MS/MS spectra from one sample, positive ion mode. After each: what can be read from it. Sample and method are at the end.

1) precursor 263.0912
175.040,18%
187.037,8%
191.034,22% C10H7O4+
203.070,92% C12H11O3+
204.073,8%
217.086,4% C13H13O3+
245.080,12% C14H13O4+
263.091,100% C14H15O5+ (precursor)
Call: Khellactone, C14H14O5, [M+H]+, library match (level 2). SMILES c12ccc3ccc(=O)oc3c1C(O)C(O)C(C)(C)O2. (Phenylpropanoids and polyketides > Coumarins and derivatives). It comes off at 163 s.

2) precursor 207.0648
84.959,1%
85.094,1%
99.041,1%
105.036,2%
115.053,1% C9H7+
119.049,4% C8H7O+
120.981,1%
135.040,3%
143.999,3%
146.038,3%
147.043,11% C9H7O2+
151.074,8% C9H11O2+
156.970,2%
157.043,2%
162.007,3%
163.041,2%
164.046,2% C9H8O3+•
166.013,1%
174.984,2%
175.040,18% C10H7O3+
176.041,5%
178.035,2%
179.077,2%
183.035,2%
191.032,6%
192.044,5%
192.993,1%
207.065,100% C11H11O4+ (precursor)
Call: Composition C11H11O4+; not identified further. Estimated probability 1.00. It comes off at 169 s.

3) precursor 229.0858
84.956,2%
97.990,1%
115.048,1%
128.951,2%
131.045,4%
136.985,2%
147.046,1%
148.045,2%
155.060,2%
156.973,2%
159.042,5%
169.081,2%
173.094,2%
174.107,2%
175.038,26% C10H7O3+
176.043,2%
187.000,2%
187.039,8% C11H7O3+
189.076,3%
194.050,3%
196.097,2%
199.044,3%
201.090,3% C13H13O2+
202.054,1%
211.073,2%
213.016,2%
213.056,3%
229.086,100% C14H13O3+ (precursor)
Call: Composition C14H13O3+; not identified further. Likely class: Coumarins and derivatives. Estimated probability 1.00. It comes off at 171 s.
Ranked candidates: Marmesin, CC(C)(O)C1Cc2cc3ccc(=O)oc3cc2O1 as [M+H-H2O]+ 25% | 2,2-dimethylpyrano[2,3-b]chromen-5-one, CC1(C)C=Cc2c(oc3ccccc3c2=O)O1 as [M+H]+ 15% | CC1(C)Oc2ccc3ccc(=O)oc3c2CC1O as [M+H-H2O]+ 10% | 2-prop-1-en-2-yl-2,3-dihydrofuro[2,3-g]chromen-6-one, C=C(C)C1Cc2cc3oc(=O)ccc3cc2O1 as [M+H]+ 8% | none of these 42%

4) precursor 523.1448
147.044,10% C9H7O2+
175.039,13% C10H7O3+
207.065,100% C11H11O4+
208.067,14%
259.095,5% C15H15O4+
275.092,7% C15H15O5+
351.107,6% C17H19O8+
369.118,15% C17H21O9+
498.494,4%
507.503,5%
Call: Ion C24H27O13+, likely [M+H]+ of C24H26O13; structure open. Likely class: Organooxygen compounds. Estimated probability 0.96. It comes off at 184 s.

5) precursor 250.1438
77.040,8%
85.028,8% C4H5O2+
106.069,9%
107.049,31% C7H7O+
111.014,7%
121.030,10%
123.042,23%
127.040,9%
133.052,20% C8H7NO+•
134.990,8%
137.060,68% C8H9O2+
143.005,13%
149.049,10%
162.936,9%
164.070,100% C9H10NO2+
165.070,25% C13H9+
166.050,43% C8H8NO3+
166.080,8%
179.006,7%
180.005,6%
193.082,7%
203.107,4% C13H15O2+
225.988,7%
233.189,7%
Call: Composition C14H20NO3+; not identified further. Estimated probability 0.92. It comes off at 209 s.

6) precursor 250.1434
133.051,21%
149.050,9%
164.070,100% C9H10NO2+
165.073,14%
247.072,11%
250.142,10% C14H20NO3+ (precursor)
Call: Composition C14H20NO3+; not identified further. Estimated probability 0.98. It comes off at 212 s.

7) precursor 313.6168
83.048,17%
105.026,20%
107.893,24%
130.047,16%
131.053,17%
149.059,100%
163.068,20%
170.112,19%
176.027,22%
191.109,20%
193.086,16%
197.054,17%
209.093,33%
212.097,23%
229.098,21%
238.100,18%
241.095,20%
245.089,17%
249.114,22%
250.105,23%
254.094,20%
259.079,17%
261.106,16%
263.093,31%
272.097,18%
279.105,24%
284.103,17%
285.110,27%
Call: Unknown. It comes off at 223 s.

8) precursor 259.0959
187.038,12%
203.070,51% C12H11O3+
212.047,11% C13H8O3+•
215.059,7%
227.071,11%
230.056,7%
245.081,100% C14H13O4+
259.094,23% C15H15O4+ (precursor)
Call: Composition C15H15O4+; not identified further. Estimated probability 0.99. It comes off at 231 s.

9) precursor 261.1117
131.049,1% C9H7O+
161.060,2% C10H9O2+
176.046,1%
187.039,3% C11H7O3+
189.054,2% C11H9O3+
203.070,18% C12H11O3+
204.074,2%
231.064,1% C13H11O4+
245.081,1% C14H13O4+
246.088,3% C14H14O4+•
261.112,100% C15H17O4+ (precursor)
Call: Composition C15H17O4+; not identified further. Estimated probability 1.00. It comes off at 239 s.

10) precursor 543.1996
243.097,5%
281.077,7% C15H14NaO4+
283.094,100% C15H16NaO4+
284.098,16%
301.104,30% C15H18NaO5+
302.106,6%
Call: Composition C30H32NaO8+; not identified further. Estimated probability 0.94. It comes off at 239 s.

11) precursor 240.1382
105.071,79% C8H9+
106.075,10%
122.095,4% C8H12N+
128.063,4%
131.051,5%
133.972,5%
139.986,4%
142.870,6%
147.046,4%
157.100,5% C12H13+
159.051,6%
159.072,5%
175.036,8%
178.080,3%
185.940,4%
187.044,4%
189.055,7%
200.040,4%
201.157,5%
209.100,4%
220.093,6%
222.127,14% C16H16N+
223.164,5%
229.080,5%
237.067,5%
240.138,100% C16H18NO+ (precursor)
Call: Ion C16H18NO+, likely [M+H]+ of C16H17NO; structure open. Estimated probability 0.95. It comes off at 240 s.
Ranked candidates for C16H17NO [M+H]+: 2-phenyl-N-(2-phenylethyl)acetamide, O=C(Cc1ccccc1)NCCc1ccccc1 21% | none of these 79%

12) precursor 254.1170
105.033,85% C7H5O+
106.037,4%
254.117,100% C16H16NO2+ (precursor)
Call: Composition C16H16NO2+; not identified further. Estimated probability 0.98. It comes off at 268 s.

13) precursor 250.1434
107.049,10% C7H7O+
131.049,10% C9H7O+
135.067,10%
166.086,100% C9H12NO2+
167.088,10%
173.096,12% C12H13O+
186.094,4%
190.086,16% C11H12NO2+
232.133,75% C14H18NO2+
233.135,9%
250.143,8% C14H20NO3+ (precursor)
Call: Composition C14H20NO3+; not identified further. Likely class: Phenol ethers. Estimated probability 1.00. It comes off at 269 s.

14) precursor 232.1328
115.055,5% C9H7+
129.066,3%
130.067,3%
131.049,21% C9H7O+
131.084,4%
132.043,6%
132.094,3% C10H12+•
143.085,4% C11H11+
145.064,16% C10H9O+
146.066,3%
155.081,5%
157.066,4%
158.061,4%
159.077,13%
160.085,10%
167.069,3%
171.079,9% C12H11O+
172.081,3%
173.095,22% C12H13O+
174.100,7%
175.105,4%
185.097,7%
186.097,11%
190.086,27% C11H12NO2+
191.089,5%
201.114,11% C13H15NO+•
202.116,3%
232.134,100% C14H18NO2+ (precursor)
Call: Composition C14H18NO2+; not identified further. Estimated probability 0.98. It comes off at 270 s.

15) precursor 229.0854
130.065,2%
147.040,7%
148.015,4%
153.068,2%
155.088,5%
159.014,2%
159.045,7%
163.039,3% C9H7O3+
169.073,3%
172.050,4%
172.078,3%
173.065,2%
173.094,6%
175.038,27% C10H7O3+
176.042,4%
182.073,3%
183.083,3%
186.072,4%
186.959,3%
187.039,18% C11H7O3+
189.052,4%
193.084,2%
201.055,9% C12H9O3+
201.088,3%
213.054,6% C13H9O3+
214.062,7% C13H10O3+•
218.142,2%
229.085,100% C14H13O3+ (precursor)
Call: Composition C14H13O3+; not identified further. Estimated probability 1.00. It comes off at 270 s.
Ranked candidates for C14H12O3 [M+H]+: angenomalin, C=C(C)C1Cc2c(ccc3ccc(=O)oc23)O1 20% | 2-prop-1-en-2-yl-2,3-dihydrofuro[2,3-g]chromen-6-one, C=C(C)C1Cc2cc3oc(=O)ccc3cc2O1 7% | none of these 73%

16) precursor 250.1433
107.049,11% C7H7O+
131.048,8% C9H7O+
135.068,7%
159.080,4% C11H11O+
166.085,100% C9H12NO2+
167.088,9%
173.094,13%
190.085,12%
232.132,67% C14H18NO2+
233.135,10%
250.143,10% C14H20NO3+ (precursor)
Call: Composition C14H20NO3+; not identified further. Likely class: Phenol ethers. Estimated probability 1.00. It comes off at 271 s.

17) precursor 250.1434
107.049,62% C7H7O+
108.053,5%
117.069,7% C9H9+
129.060,4%
134.061,7%
135.067,16% C8H9NO+•
144.057,4%
154.064,4% C11H8N+
155.085,28% C12H11+
156.086,4%
158.071,14%
159.072,4%
160.041,7%
166.086,62% C9H12NO2+
167.089,14%
172.088,5%
173.095,100% C12H13O+
174.099,10%
177.072,7%
184.079,5%
191.087,5%
193.067,7%
201.119,4%
204.113,8%
215.105,7%
231.126,5%
232.132,17%
Call: Composition C14H20NO3+; not identified further. Estimated probability 0.99. It comes off at 280 s.

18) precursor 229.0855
131.048,5%
147.043,7% C9H7O2+
155.084,3%
159.044,11% C10H7O2+
171.044,2% C11H7O2+
173.060,3% C11H9O2+
173.097,2% C12H13O+
175.038,41% C10H7O3+
176.044,3%
187.039,14% C11H7O3+
187.075,4% C12H11O2+
188.043,2%
189.054,2% C11H9O3+
201.055,4%
211.074,2%
214.061,2%
229.086,100% C14H13O3+ (precursor)
Call: Composition C14H13O3+; not identified further. Estimated probability 1.00. It comes off at 281 s.

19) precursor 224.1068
105.033,100% C7H5O+
106.036,9%
224.107,93% C15H14NO+ (precursor)
Call: Composition C15H14NO+; not identified further. Estimated probability 1.00. It comes off at 282 s.

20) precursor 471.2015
95.013,3% C5H3O2+
133.066,3%
145.064,3% C10H9O+
145.101,2%
159.080,2% C11H11O+
161.060,38% C10H9O2+
162.062,3%
175.073,3%
183.117,3%
185.062,2%
187.077,3%
197.096,2% C14H13O+
201.091,3% C13H13O2+
205.047,4%
213.092,6% C14H13O2+
223.111,2%
339.193,3%
367.189,6% C23H27O4+
383.186,4% C23H27O5+
407.185,4% C25H27O5+
409.202,5% C25H29O5+
411.179,4% C24H27O6+
425.196,34% C25H29O6+
426.202,9%
427.209,13% C25H31O6+
435.183,2%
453.191,7% C26H29O7+
471.203,100% C26H31O8+ (precursor)
Call: Level 3: C26H30O8 | [M+H]+ | Limonin or isomer | CC1(C)OC2CC(=O)OCC23C1CC(=O)C1(C)C3CCC2(C)C(c3ccoc3)OC(=O)C3OC321. Belongs to Prenol lipids. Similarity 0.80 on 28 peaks. It comes off at 291 s.

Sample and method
Sample origin: Citrus sinensis
Mass spectrometer: maXis 4G
Preparation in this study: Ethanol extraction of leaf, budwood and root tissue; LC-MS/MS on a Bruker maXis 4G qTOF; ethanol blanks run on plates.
Genotype: rootstock Sour Orange
Disease rating: 1.5
Extract: ethanol
Health: Survivor
Strain: Parson Brown scion
Setting: orchard grove
Material: Roots
Study: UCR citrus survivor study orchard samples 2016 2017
